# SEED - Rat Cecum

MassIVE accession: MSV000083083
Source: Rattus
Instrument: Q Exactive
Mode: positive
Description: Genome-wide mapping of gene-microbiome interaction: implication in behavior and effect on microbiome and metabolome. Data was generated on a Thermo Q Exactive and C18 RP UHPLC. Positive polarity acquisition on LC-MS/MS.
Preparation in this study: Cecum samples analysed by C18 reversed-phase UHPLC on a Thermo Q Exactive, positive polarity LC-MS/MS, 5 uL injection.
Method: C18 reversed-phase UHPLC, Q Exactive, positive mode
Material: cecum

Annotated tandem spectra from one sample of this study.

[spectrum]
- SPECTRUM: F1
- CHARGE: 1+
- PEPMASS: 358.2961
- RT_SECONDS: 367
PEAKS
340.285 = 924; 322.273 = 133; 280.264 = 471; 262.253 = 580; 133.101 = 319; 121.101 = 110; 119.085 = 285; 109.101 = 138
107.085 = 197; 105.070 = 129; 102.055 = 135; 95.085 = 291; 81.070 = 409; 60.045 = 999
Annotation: Ion formula C20H40NO4+; adduct and structure open. (p = 1.00).
Peaks:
- 340.285 C20H38NO3+ (H2O lost)
- 322.273 C20H36NO2+ (2 H2O lost)
- 280.264 C18H34NO+ (C2H6O3 lost)
- 262.253 C18H32N+ (C2H8O4 lost)
- 133.101 C10H13+
- 121.101 C9H13+
- 119.085 C9H11+
- 109.101 C8H13+
- 107.085 C8H11+
- 105.070 C8H9+
- 102.055 C4H8NO2+
- 95.085 C7H11+
- 81.070 C6H9+
- 60.045 C2H6NO+

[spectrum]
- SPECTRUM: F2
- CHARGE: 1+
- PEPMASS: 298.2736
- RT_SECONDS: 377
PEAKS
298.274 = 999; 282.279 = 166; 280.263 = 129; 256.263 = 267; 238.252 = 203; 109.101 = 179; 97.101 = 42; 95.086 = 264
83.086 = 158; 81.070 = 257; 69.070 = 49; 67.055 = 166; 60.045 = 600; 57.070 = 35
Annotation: Ion formula C18H36NO2+; adduct and structure open. (p = 1.00).
Peaks:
- 298.274 C18H36NO2+ precursor
- 280.263 C18H34NO+ (H2O lost)
- 256.263 C16H34NO+ (C2H2O lost)
- 238.252 C16H32N+ (C2H4O2 lost)
- 109.101 C8H13+ (C10H23NO2 lost)
- 97.101 C7H13+
- 95.086 C7H11+
- 83.086 C6H11+
- 81.070 C6H9+
- 69.070 C5H9+
- 67.055 C5H7+
- 60.045 C2H6NO+
- 57.070 C4H9+

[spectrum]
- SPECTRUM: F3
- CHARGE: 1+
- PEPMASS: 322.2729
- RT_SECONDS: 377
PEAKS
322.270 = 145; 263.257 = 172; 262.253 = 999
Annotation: Ion formula C20H36NO2+; adduct and structure open. (p = 0.99).
Peaks:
- 322.270 C20H36NO2+ precursor
- 262.253 C18H32N+ (C2H4O2 lost)

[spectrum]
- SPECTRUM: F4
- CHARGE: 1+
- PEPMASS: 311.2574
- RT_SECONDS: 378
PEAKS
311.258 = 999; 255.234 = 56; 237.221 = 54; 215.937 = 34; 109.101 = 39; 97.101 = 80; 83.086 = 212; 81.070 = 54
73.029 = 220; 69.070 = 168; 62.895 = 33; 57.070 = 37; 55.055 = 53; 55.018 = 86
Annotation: Ion formula C19H35O3+; adduct and structure open. (p = 0.99).
Peaks:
- 311.258 C19H35O3+ precursor
- 237.221 C16H29O+ (C3H6O2 lost)
- 109.101 C8H13+
- 97.101 C7H13+
- 83.086 C6H11+
- 81.070 C6H9+
- 73.029 C3H5O2+
- 69.070 C5H9+
- 57.070 C4H9+
- 55.055 C4H7+
- 55.018 C3H3O+

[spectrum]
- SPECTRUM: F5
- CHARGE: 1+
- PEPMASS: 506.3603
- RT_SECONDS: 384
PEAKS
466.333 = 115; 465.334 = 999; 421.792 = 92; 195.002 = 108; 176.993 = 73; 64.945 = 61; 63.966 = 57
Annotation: No annotation.

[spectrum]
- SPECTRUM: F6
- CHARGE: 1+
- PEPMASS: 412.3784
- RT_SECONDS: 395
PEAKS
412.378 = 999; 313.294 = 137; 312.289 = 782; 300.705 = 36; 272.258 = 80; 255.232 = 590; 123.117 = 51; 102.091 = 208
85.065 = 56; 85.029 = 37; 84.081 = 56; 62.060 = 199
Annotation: C25H50NO3+; most likely C25H49NO3 as [M+H]+. No structure assigned. Likely class: Fatty Acyls. (p = 0.88).
Peaks:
- 412.378 C25H50NO3+ precursor
- 312.289 C19H38NO2+ (C6H12O lost)
- 272.258 C16H34NO2+ (C9H16O lost)
- 255.232 C16H31O2+ (C9H19NO lost)
- 123.117 C9H15+
- 102.091 C5H12NO+
- 85.065 C5H9O+
- 85.029 C4H5O2+
- 84.081 C5H10N+
- 62.060 C2H8NO+
Ranked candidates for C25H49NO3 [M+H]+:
- CCCCCCCCCCCCCC(=O)OCCN1C(C)(C)CC(O)CC1(C)C (in silico), p=0.18
- not listed, p=0.82

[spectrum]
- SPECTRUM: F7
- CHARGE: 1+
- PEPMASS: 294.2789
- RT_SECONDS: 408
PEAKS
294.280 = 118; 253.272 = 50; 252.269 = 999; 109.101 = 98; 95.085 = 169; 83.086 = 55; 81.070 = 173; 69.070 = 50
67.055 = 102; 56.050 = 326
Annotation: Tentative composition C19H36NO+. (p = 0.77).
Peaks:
- 294.280 C19H36NO+ precursor
- 252.269 C17H34N+ (C2H2O lost)
- 109.101 C8H13+ (C11H23NO lost)
- 95.085 C7H11+ (C12H25NO lost)
- 83.086 C6H11+
- 81.070 C6H9+
- 69.070 C5H9+
- 67.055 C5H7+
- 56.050 C3H6N+
Ranked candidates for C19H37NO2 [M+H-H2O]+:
- CCCCCCCCCCCCC=CC(O)C(C)NC(C)=O (in silico), p=0.10
- CCCCCCCCCCCCCC=CC(O)CNC(C)=O (in silico), p=0.04
- not listed, p=0.86

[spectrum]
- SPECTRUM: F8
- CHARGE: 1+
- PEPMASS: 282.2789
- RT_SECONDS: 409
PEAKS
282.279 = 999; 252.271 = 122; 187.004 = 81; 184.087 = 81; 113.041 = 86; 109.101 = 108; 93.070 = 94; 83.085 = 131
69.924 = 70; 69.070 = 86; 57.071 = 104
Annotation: Ion formula C18H36NO+; adduct and structure open. (p = 1.00).
Peaks:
- 282.279 C18H36NO+ precursor
- 109.101 C8H13+ (C10H23NO lost)
- 93.070 C7H9+ (C11H27NO lost)
- 83.085 C6H11+ (C12H25NO lost)
- 69.070 C5H9+
- 57.071 C4H9+

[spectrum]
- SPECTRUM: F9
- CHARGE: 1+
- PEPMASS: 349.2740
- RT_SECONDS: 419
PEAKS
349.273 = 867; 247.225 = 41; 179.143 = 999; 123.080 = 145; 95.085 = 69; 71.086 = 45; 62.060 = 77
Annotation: Ion formula C22H37O3+; adduct and structure open. (p = 1.00).
Peaks:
- 349.273 C22H37O3+ precursor
- 179.143 C12H19O+ (C10H18O2 lost)
- 123.080 C8H11O+
- 95.085 C7H11+
- 71.086 C5H11+

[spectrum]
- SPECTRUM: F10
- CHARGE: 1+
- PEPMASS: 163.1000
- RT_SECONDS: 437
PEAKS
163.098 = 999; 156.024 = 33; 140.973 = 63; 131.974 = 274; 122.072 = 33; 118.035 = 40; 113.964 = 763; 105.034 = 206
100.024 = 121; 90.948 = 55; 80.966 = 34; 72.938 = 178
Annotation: Not annotated.

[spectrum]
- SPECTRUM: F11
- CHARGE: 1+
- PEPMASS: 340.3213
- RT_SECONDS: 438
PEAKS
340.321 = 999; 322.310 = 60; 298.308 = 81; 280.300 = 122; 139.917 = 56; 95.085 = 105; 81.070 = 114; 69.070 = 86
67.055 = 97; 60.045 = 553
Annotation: Ion formula C21H42NO2+; adduct and structure open. Likely class: Carboxylic acids and derivatives. (p = 1.00).
Peaks:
- 340.321 C21H42NO2+ precursor
- 322.310 C21H40NO+ (H2O lost)
- 280.300 C19H38N+ (C2H4O2 lost)
- 95.085 C7H11+
- 81.070 C6H9+
- 69.070 C5H9+
- 67.055 C5H7+
- 60.045 C2H6NO+

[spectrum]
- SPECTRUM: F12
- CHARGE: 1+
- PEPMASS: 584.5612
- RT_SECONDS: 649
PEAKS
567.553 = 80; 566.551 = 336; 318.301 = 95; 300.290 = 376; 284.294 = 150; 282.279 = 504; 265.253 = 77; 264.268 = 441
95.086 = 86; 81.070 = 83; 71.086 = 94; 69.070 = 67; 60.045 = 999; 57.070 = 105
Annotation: C36H74NO4+; most likely C36H73NO4 as [M+H]+. No structure assigned. (p = 0.99).
Peaks:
- 566.551 C36H72NO3+ (H2O lost)
- 318.301 C18H40NO3+
- 300.290 C18H38NO2+
- 284.294 C18H38NO+
- 282.279 C18H36NO+
- 265.253 C18H33O+
- 264.268 C18H34N+
- 95.086 C7H11+
- 81.070 C6H9+
- 71.086 C5H11+
- 69.070 C5H9+
- 60.045 C2H6NO+
- 57.070 C4H9+

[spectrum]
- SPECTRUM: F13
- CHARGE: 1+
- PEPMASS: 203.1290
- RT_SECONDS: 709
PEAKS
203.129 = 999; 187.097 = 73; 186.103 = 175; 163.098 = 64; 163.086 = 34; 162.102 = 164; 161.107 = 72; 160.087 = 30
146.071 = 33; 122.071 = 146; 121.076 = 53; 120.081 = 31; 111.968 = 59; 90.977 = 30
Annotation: Ion formula C11H15N4+; adduct and structure open. (p = 0.90).
Peaks:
- 203.129 C11H15N4+ precursor
- 187.097 C10H11N4+ (CH4 lost)
- 186.103 C11H12N3+ (NH3 lost)
- 163.098 C8H11N4+ (C3H4 lost)
- 162.102 C9H12N3+ (C2H3N lost)
- 161.107 C10H13N2+ (CH2N2 lost)
- 160.087 C9H10N3+ (C2H5N lost)
- 146.071 C8H8N3+ (C3H7N lost)
- 122.071 C6H8N3+ (C5H7N lost)
- 121.076 C7H9N2+ (C4H6N2 lost)
- 120.081 C8H10N+ (C3H5N3 lost)
